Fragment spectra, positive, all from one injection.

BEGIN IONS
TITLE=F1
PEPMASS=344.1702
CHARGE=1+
75.0443 103 C3H7O2+
93.0699 553 C7H9+
100.0393 470 C4H6NO2+
111.0805 86 C7H11O+
121.1012 366 C9H13+
132.0655 154 C5H10NO3+
146.0447 412 C5H8NO4+
178.0710 999 C6H12NO5+
309.0960 83
312.1800 98
END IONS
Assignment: The ion is C16H26NO7+. It comes off at 3.9 min.

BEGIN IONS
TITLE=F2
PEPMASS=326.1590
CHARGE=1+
88.0394 281 C3H6NO2+
95.0856 124 C7H11+
202.1229 107 C13H16NO+
203.1068 115 C13H15O2+
220.1331 118 C13H18NO2+
248.1284 111 C14H18NO3+ (C2H6O3 lost)
266.1386 336 C14H20NO4+ (C2H4O2 lost)
280.1538 459 C15H22NO4+ (CH2O2 lost)
308.1490 127 C16H22NO5+ (H2O lost)
326.1598 999 precursor
END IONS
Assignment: Level 3: related to the [M+H]+ ion of 3-Pyrrolidineacetic acid, 2-carboxy-4-[(1Z,3E,5R)-5-carboxy-1-methyl-1,3-hexadien-1-yl]-, (2S,3S,4S)-, CC(=CC=CC(C)C(=O)O)C1CNC(C(=O)O)C1CC(=O)O, with +CH2 (+14.0157 Da). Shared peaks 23, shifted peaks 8. Likely C16H23NO6, observed as [M+H]+. The link is tentative. It comes off at 3.4 min.

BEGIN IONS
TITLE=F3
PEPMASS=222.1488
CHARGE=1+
99.0442 57 C5H7O2+
106.0651 65 C7H8N+
108.0808 142 C7H10N+
122.0964 77 C8H12N+
150.0914 259 C9H12NO+ (C4H8O lost)
179.1066 67 C11H15O2+ (C2H5N lost)
194.1174 49 C11H16NO2+ (C2H4 lost)
204.1012 57
204.1384 160 C13H18NO+ (H2O lost)
222.1491 999 precursor
END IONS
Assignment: The ion is C13H20NO2+. It comes off at 3.5 min.

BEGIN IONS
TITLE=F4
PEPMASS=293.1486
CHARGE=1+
162.0913 59 C10H12NO+
233.1291 165 C13H17N2O2+ (C2H4O2 lost)
234.1127 50 C13H16NO3+ (C2H5NO lost)
247.1439 94 C14H19N2O2+ (CH2O2 lost)
261.1232 79 C14H17N2O3+ (CH4O lost)
275.1027 47
275.1387 376 C15H19N2O3+ (H2O lost)
275.1747 62
276.1228 87 C15H18NO4+ (NH3 lost)
293.1497 999 precursor
END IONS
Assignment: The ion is C15H21N2O4+. It comes off at 3.4 min.

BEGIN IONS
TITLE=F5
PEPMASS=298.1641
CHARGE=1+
81.0700 362 C6H9+
84.0445 284 C4H6NO+
91.0543 86 C7H7+
93.0699 723 C7H9+
95.0492 92 C6H7O+
102.0550 235 C4H8NO2+
123.1168 115 C9H15+
130.0499 480 C5H8NO3+
148.0605 999 C5H10NO4+
298.1653 131 precursor
END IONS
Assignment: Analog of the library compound (CC(=CCNC(CCC(=O)O)C(=O)O)CCC=C(C)C(=O)O); mass difference -15.9949, -O. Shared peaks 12, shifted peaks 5. That gives C15H23NO5 ([M+H]+). Suggests one oxygen fewer (a deoxy form). The scaffold is a hypothesis. It comes off at 3.6 min.

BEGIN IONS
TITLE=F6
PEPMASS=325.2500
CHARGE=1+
85.0648 100 C5H9O+
109.0648 88 C7H9O+
114.0914 999 C6H12NO+
127.0754 142 C7H11O2+
131.1179 950 C6H15N2O+
199.1803 125 C11H23N2O+
257.1859 271 C13H25N2O3+ (C5H8 lost)
261.1136 96
307.1211 104
325.2490 796 precursor
END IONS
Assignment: The ion is C18H33N2O3+. It comes off at 4.2 min.

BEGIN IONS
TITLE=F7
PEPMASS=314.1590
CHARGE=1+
75.0443 138 C3H7O2+
84.0445 261 C4H6NO+
91.0542 46 C7H7+
93.0699 693 C7H9+
102.0550 213 C4H8NO2+
111.0805 109 C7H11O+
121.1012 508 C9H13+
130.0499 459 C5H8NO3+
148.0604 999 C5H10NO4+
314.1585 112 precursor
END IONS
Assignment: Level 2: C15H23NO6 | [M+H]+ | CC(=CCNC(CCC(=O)O)C(=O)O)CCC=C(C)C(=O)O. It comes off at 3.6 min.

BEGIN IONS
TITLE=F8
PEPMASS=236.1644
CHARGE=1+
105.0699 66 C8H9+
114.0913 34 C6H12NO+
119.0855 18 C9H11+
152.1072 14 C9H14NO+ (C5H8O lost)
190.1224 37 C12H16NO+ (C2H6O lost)
194.1544 14 C12H20NO+ (C2H2O lost)
218.0823 21
218.1193 51
218.1541 201 C14H20NO+ (H2O lost)
236.1646 999 precursor
END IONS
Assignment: The ion is C14H22NO2+. It comes off at 3.8 min.

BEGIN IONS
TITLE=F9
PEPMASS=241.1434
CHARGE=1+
97.0648 427 C6H9O+
99.0441 311 C5H7O2+
109.1012 594 C8H13+
139.0755 260 C8H11O2+
163.1118 395 C11H15O+ (C2H6O3 lost)
167.0704 861 C9H11O3+ (C4H10O lost)
181.0860 999 C10H13O3+ (C3H8O lost)
185.0810 246 C9H13O4+ (C4H8 lost)
195.1015 400 C11H15O3+ (C2H6O lost)
241.1432 556 precursor
END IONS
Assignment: Ion C13H21O4+, likely [M+H]+ of C13H20O4; structure open. It comes off at 4.8 min.

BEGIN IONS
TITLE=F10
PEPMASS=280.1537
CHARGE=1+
80.0497 596 C5H6N+
95.0855 842 C7H11+
119.0856 268 C9H11+
126.0550 286 C6H8NO2+
145.1012 223
191.1067 432 C12H15O2+ (C3H7NO2 lost)
202.1226 462 C13H16NO+ (C2H6O3 lost)
220.1334 187 C13H18NO2+ (C2H4O2 lost)
248.1281 211 C14H18NO3+ (CH4O lost)
280.1540 999 precursor
END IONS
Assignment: The ion is C15H22NO4+. Possibly formed in the source. It comes off at 4.7 min.

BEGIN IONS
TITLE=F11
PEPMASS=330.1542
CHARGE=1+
75.0443 110 C3H7O2+
82.0289 49
93.0699 562 C7H9+
100.0393 447 C4H6NO2+
111.0805 87 C7H11O+
118.0499 118 C4H8NO3+
121.1012 423 C9H13+
146.0448 280 C5H8NO4+
164.0554 999 C5H10NO5+
330.1585 77 precursor
END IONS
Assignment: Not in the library, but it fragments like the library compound (CC(=CCNC(CCC(=O)O)C(=O)O)CCC=C(C)C(=O)O) offset by +15.9949 = +O. 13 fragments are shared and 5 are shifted. Likely C15H23NO7, observed as [M+H]+. Suggests an extra oxygen (hydroxylated or oxidized form). It comes off at 3.4 min.

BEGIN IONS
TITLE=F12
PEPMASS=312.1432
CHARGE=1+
119.0855 182 C9H11+
161.0963 200 C11H13O+
182.0450 347 C8H8NO4+
248.1288 390 C14H18NO3+ (CH2O2 + H2O lost)
266.1384 684 C14H20NO4+ (CH2O2 lost)
276.1241 297
277.1068 255 C15H17O5+ (H2O + NH3 lost)
294.1337 522 C15H20NO5+ (H2O lost)
295.1168 240 C15H19O6+ (NH3 lost)
312.1440 999 precursor
END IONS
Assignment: Ion C15H22NO6+, likely [M+H]+ of C15H21NO6; structure open. It comes off at 4.5 min.
Chance of each structure for C15H21NO6 [M+H]+: 20% Domoic acid, CC(=CC=CC(C)C(=O)O)C1CNC(C(=O)O)C1CC(=O)O; 80% not listed

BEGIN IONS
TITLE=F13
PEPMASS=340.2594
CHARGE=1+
96.0808 223 C6H10N+
113.1073 124 C6H13N2+
114.0913 242 C6H12NO+
209.1649 519 C12H21N2O+
226.1915 58 C12H24N3O+
227.1755 214 C12H23N2O2+
322.1288 31
322.2486 999 C18H32N3O2+ (H2O lost)
340.2588 836 precursor
END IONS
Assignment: The ion is C18H34N3O3+. Class: Lactams. It comes off at 3.6 min.

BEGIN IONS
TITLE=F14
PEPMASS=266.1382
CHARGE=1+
80.0497 150 C5H6N+
95.0856 125 C7H11+
105.0699 361 C8H9+
126.0549 116 C6H8NO2+
202.1224 246 C13H16NO+ (CH2O2 + H2O lost)
206.1179 91 C12H16NO2+ (C2H4O2 lost)
220.1333 361 C13H18NO2+ (CH2O2 lost)
248.0900 146
248.1279 266 C14H18NO3+ (H2O lost)
266.1387 999 precursor
END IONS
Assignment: The ion is C14H20NO4+. It comes off at 3.8 min.

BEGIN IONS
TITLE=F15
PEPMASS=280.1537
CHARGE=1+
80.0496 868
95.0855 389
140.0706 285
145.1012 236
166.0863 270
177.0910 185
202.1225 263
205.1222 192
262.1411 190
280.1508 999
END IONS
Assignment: Not annotated. It comes off at 4.5 min.

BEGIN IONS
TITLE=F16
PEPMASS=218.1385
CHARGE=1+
95.0855 96 C7H11+
97.0648 264 C6H9O+
113.0961 126 C7H13O+
115.0754 56 C6H11O2+
143.0703 43 C7H11O3+ (C3H9NO lost)
155.1067 999 C9H15O2+ (CH5NO2 lost)
201.1121 110 C10H17O4+ (NH3 lost)
END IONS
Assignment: The ion is C10H20NO4+. It comes off at 4.3 min.

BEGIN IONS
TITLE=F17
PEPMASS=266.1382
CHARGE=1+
105.0700 110 C8H9+
119.0855 93 C9H11+
133.1012 836
147.1167 146 C11H15+
157.1010 96 C12H13+
175.1118 298 C12H15O+ (C2H5NO3 lost)
191.1070 86 C12H15O2+ (C2H5NO2 lost)
193.1223 999 C12H17O2+ (C2H3NO2 lost)
248.1288 174 C14H18NO3+ (H2O lost)
266.1392 340 precursor
END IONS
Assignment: The ion is C14H20NO4+. It comes off at 4.8 min.

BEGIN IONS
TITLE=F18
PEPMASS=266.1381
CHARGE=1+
80.0496 91 C5H6N+
95.0856 167 C7H11+
119.0856 121 C9H11+
133.1012 288
174.1278 123 C12H16N+ (C2H4O4 lost)
175.1119 104 C12H15O+ (C2H5NO3 lost)
193.1222 258 C12H17O2+ (C2H3NO2 lost)
220.1333 455 C13H18NO2+ (CH2O2 lost)
248.1275 104 C14H18NO3+ (H2O lost)
266.1378 999 precursor
END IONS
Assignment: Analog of 3-Pyrrolidineacetic acid, 2-carboxy-4-[(1Z,3E,5R)-5-carboxy-1-methyl-1,3-hexadien-1-yl]-, (2S,3S,4S)- (CC(=CC=CC(C)C(=O)O)C1CNC(C(=O)O)C1CC(=O)O); mass difference -46.0055, -CH2O2. 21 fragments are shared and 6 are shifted. Ion C14H20NO4+, neutral C14H19NO4. The link is tentative. It comes off at 4.3 min.

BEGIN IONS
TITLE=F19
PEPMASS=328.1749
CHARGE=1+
75.0443 116 C3H7O2+
84.0445 210 C4H6NO+
93.0699 670 C7H9+
111.0804 94 C7H11O+
116.0706 419 C5H10NO2+
121.1012 439 C9H13+
130.0499 372 C5H8NO3+
145.0495 100
162.0761 999 C6H12NO4+
328.1749 147 precursor
END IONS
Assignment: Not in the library, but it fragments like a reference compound (CC(=CCNC(CCC(=O)O)C(=O)O)CCC=C(C)C(=O)O) offset by +14.0157 = +CH2. 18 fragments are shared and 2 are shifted. That gives C16H25NO6 ([M+H]+). Reads as one more CH2 (methylated form or homolog). It comes off at 4.2 min.

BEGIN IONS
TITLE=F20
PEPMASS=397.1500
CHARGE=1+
241.1222 548 C16H17O2+
269.1168 709 C17H17O3+
287.1272 783 C17H19O4+
315.1223 977 C18H19O5+ (CH6O4 lost)
333.1343 999 C18H21O6+ (CH2O2 + H2O lost)
343.1180 606 C19H19O6+ (3 H2O lost)
351.1469 526
361.1295 922 C19H21O7+ (2 H2O lost)
379.1424 942
397.1502 859 precursor
END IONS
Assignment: Ion C19H25O9+, likely [M+H]+ of C19H24O9; structure open. It comes off at 3.9 min.

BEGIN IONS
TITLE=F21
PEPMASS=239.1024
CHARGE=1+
133.0760 32 C8H9N2+
161.0710 285 C9H9N2O+ (C2H6O3 lost)
179.0818 75 C9H11N2O2+ (C2H4O2 lost)
180.0892 54 C9H12N2O2+•
189.0659 48 C10H9N2O2+ (CH6O2 lost)
193.0978 59 C10H13N2O2+ (CH2O2 lost)
194.1043 23
207.0766 112 C10H11N2O3+ (CH4O lost)
221.0926 114 C11H13N2O3+ (H2O lost)
239.1027 999 precursor
END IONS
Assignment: Ion C11H15N2O4+, likely [M+H]+ of C11H14N2O4; structure open. It comes off at 4.2 min.
Chance of each structure for C11H14N2O4 [M+H]+: 17% 3-[5-(3-methoxy-3-oxopropyl)pyrazin-2-yl]propanoic acid, COC(=O)CCc1cnc(CCC(=O)O)cn1; 83% not listed

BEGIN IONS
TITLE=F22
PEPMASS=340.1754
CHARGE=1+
93.0700 22 C7H9+
102.0550 441 C4H8NO2+
119.0856 19 C9H11+
171.0806 20 C12H11O+
210.1489 27 C12H20NO2+
264.1591 37 C15H22NO3+ (C2H4O3 lost)
282.1698 34 C15H24NO4+ (C2H2O2 lost)
294.1700 20 C16H24NO4+ (CH2O2 lost)
322.1294 30
340.1759 999 precursor
END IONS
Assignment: Ion formula probably C17H26NO6+. This ion alone may not settle the call. It comes off at 3.4 min.

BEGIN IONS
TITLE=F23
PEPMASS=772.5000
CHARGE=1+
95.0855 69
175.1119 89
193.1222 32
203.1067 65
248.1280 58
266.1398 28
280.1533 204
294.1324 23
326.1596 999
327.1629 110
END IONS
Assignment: Unknown. It comes off at 4.4 min.

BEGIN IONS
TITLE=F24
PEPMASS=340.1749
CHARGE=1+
166.0863 405 C9H12NO2+
181.1097 149 C10H15NO2+•
202.1226 640 C13H16NO+
206.1176 187 C12H16NO2+
220.1334 152 C13H18NO2+
230.1176 163 C14H16NO2+
262.1435 459 C15H20NO3+ (C2H6O3 lost)
280.1541 999 C15H22NO4+ (C2H4O2 lost)
322.1661 184 C17H24NO5+ (H2O lost)
340.1764 849 precursor
END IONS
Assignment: Ion C17H26NO6+, likely [M+H]+ of C17H25NO6; structure open. Class: Carboxylic acids and derivatives. It comes off at 4.4 min.

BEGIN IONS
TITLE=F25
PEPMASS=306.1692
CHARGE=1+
96.0806 50 C6H10N+
228.1383 51 C15H18NO+ (C2H6O3 lost)
256.1332 75 C16H18NO2+ (CH6O2 lost)
260.1642 38 C16H22NO2+ (CH2O2 lost)
262.1802 32 C16H24NO2+ (CO2 lost)
274.0347 47
274.1437 124 C16H20NO3+ (CH4O lost)
288.1242 60
288.1594 117 C17H22NO3+ (H2O lost)
306.1706 999 precursor
END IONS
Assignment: Ion C17H24NO4+, likely [M+H]+ of C17H23NO4; structure open. It comes off at 3.6 min.
Chance of each structure for C17H23NO4 [M+H]+: 21% COC1CC=C2CCN3CCCC4(O)COC(=O)C=C4C23C1; 6% COC1CC=C2CCN3CCCC4(CO)OC(=O)C=C4C23C1; 4% CCC1=CC2CC3(OC(=O)C=C13)C1CCC(C(OC)OC)N21; 3% COC(=O)CCC1CC2=CC(=O)OC23CC1N1CCCCC13 (in silico); 66% not listed

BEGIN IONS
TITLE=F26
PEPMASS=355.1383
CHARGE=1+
175.1120 520 C12H15O+
189.0911 540 C12H13O2+
203.1063 662 C13H15O2+
231.1006 725 C14H15O3+
245.1167 883 C15H17O3+
273.1119 999 C16H17O4+ (CH6O4 lost)
291.1232 915 C16H19O5+ (CH2O2 + H2O lost)
309.1347 510
319.1176 859 C17H19O6+ (2 H2O lost)
337.1300 967
END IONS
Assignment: Ion C17H23O8+, likely [M+H]+ of C17H22O8; structure open. It comes off at 4.0 min.

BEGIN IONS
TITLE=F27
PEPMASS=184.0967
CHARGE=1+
96.0807 24
110.0600 62 C6H8NO+ (C3H6O2 lost)
122.0963 33
124.0757 999 C7H10NO+ (C2H4O2 lost)
138.0912 256 C8H12NO+ (CH2O2 lost)
166.0862 272 C9H12NO2+ (H2O lost)
184.0968 588 precursor
END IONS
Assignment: Ion C9H14NO3+, likely [M+H]+ of C9H13NO3; structure open. It comes off at 4.0 min.
Chance of each structure for C9H13NO3 [M+H]+: 7% CC1(C)OC(=O)C2C(=O)NCCC21; 4% O=C(O)CC12CCCN1C(=O)CC2 (in silico); 89% not listed

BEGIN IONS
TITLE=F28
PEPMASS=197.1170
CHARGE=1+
93.0699 108 C7H9+
105.0699 67 C8H9+ (C3H8O3 lost)
107.0856 357 C8H11+ (C3H6O3 lost)
133.1012 367
135.1169 518 C10H15+ (CH2O3 lost)
137.0960 82 C9H13O+ (C2H4O2 lost)
151.1120 71 C10H15O+ (CH2O2 lost)
161.0963 298 C11H13O+ (2 H2O lost)
179.1068 999 C11H15O2+ (H2O lost)
197.1173 937 precursor
END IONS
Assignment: [M+H]+ of Loliolide (C11H16O3); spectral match. C1=C2C(C)(C)CC(O)CC2(C)OC1=O. Class: Benzofurans. It comes off at 4.9 min.

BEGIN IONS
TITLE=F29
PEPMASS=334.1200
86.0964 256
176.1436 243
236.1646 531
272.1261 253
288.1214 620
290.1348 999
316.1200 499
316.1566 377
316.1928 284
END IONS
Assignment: Unassigned. It comes off at 3.4 min.

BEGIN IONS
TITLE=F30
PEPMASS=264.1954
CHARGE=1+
98.0964 65 C6H12N+
107.0855 65 C8H11+
121.1012 206 C9H13+
123.1171 26 C9H15+
124.1121 104 C8H14N+
149.0962 43 C10H13O+
167.1070 56 C10H15O2+ (C6H11N lost)
220.2062 32 C15H26N+ (CO2 lost)
246.1117 38
264.1956 999 precursor
END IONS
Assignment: The ion is C16H26NO2+. It comes off at 4.0 min.

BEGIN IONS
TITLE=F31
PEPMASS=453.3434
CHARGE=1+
96.0808 120 C6H10N+
113.1074 61 C6H13N2+
114.0914 303 C6H12NO+
209.1649 340 C12H21N2O+
226.1916 115 C12H24N3O+
228.1595 92 C12H22NO3+
322.2487 346 C18H32N3O2+
340.2600 50 C18H34N3O3+
435.3330 694 C24H43N4O3+ (H2O lost)
453.3435 999 precursor
END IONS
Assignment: The ion is C24H45N4O4+. Class: Lactams. It comes off at 4.3 min.

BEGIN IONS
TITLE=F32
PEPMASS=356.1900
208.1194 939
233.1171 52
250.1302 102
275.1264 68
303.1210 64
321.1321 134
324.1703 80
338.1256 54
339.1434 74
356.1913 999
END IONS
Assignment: Unknown. It comes off at 4.7 min.

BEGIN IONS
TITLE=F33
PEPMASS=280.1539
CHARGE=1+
80.0497 327 C5H6N+
95.0856 161 C7H11+
133.1013 138
140.0707 146 C7H10NO2+
166.0860 133 C9H12NO2+
202.1221 139 C13H16NO+ (C2H6O3 lost)
234.1120 154 C13H16NO3+ (C2H6O lost)
262.1073 243
262.1442 150 C15H20NO3+ (H2O lost)
280.1543 999 precursor
END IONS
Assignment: The ion is C15H22NO4+. It comes off at 4.1 min.

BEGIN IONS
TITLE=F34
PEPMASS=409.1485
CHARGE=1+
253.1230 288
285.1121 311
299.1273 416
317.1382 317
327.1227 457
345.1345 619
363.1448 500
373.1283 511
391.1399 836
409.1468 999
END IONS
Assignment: Unknown. It comes off at 4.4 min.

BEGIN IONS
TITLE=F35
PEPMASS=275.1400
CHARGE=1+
200.0942 22
212.1072 116 C14H14NO+ (CH5NO2 lost)
228.0894 271 C13H12N2O2+•
229.0978 330 C13H13N2O2+ (C2H6O lost)
229.1351 65
239.1183 47 C15H15N2O+ (2 H2O lost)
240.1019 30
242.1051 444 C14H14N2O2+•
257.1286 999 C15H17N2O2+ (H2O lost)
275.1387 450 precursor
END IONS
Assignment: Ion C15H19N2O3+, likely [M+H]+ of C15H18N2O3; structure open. It comes off at 4.7 min.

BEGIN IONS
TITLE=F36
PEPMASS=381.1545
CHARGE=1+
185.1326 379 C14H17+
229.1223 500 C15H17O2+
257.1174 413 C16H17O3+
271.1330 628 C17H19O3+
289.1436 394 C17H21O4+ (C2H4O4 lost)
299.1275 630 C18H19O4+ (CH6O4 lost)
317.1386 999 C18H21O5+ (CH2O2 + H2O lost)
345.1342 652 C19H21O6+ (2 H2O lost)
363.1458 820
381.1558 971 precursor
END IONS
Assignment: Ion C19H25O8+, likely [M+H]+ of C19H24O8; structure open. It comes off at 4.9 min.

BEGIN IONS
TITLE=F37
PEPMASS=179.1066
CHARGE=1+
91.0542 122 C7H7+ (C4H8O2 lost)
93.0698 130 C7H9+ (C4H6O2 lost)
95.0491 151 C6H7O+ (C5H8O lost)
105.0701 239 C8H9+ (C3H6O2 lost)
107.0855 223 C8H11+ (C3H4O2 lost)
119.0854 228 C9H11+ (C2H4O2 lost)
133.1012 603
138.0913 130
161.0962 370 C11H13O+ (H2O lost)
179.1064 999 precursor
END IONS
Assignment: The ion is C11H15O2+. It comes off at 4.5 min.

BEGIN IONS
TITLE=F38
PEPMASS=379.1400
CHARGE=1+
241.1227 263 C16H17O2+
287.1276 220 C17H19O4+ (C2H4O4 lost)
315.1227 361 C18H19O5+ (CH2O2 + H2O lost)
315.1586 250
333.1342 266 C18H21O6+ (CH2O2 lost)
343.1183 246 C19H19O6+ (2 H2O lost)
343.1555 252
361.1291 401 C19H21O7+ (H2O lost)
361.1675 352
379.1379 999 precursor
END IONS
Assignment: The ion is C19H23O8+. It comes off at 4.7 min.

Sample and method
Source given for the study: environmental samples
Acquired on: Q Exactive
Method: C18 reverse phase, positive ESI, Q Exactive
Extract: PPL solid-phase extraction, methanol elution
Latitude and longitude as deposited: 34.85 N, 121.56 W
Material: seawater dissolved organic matter
Dataset: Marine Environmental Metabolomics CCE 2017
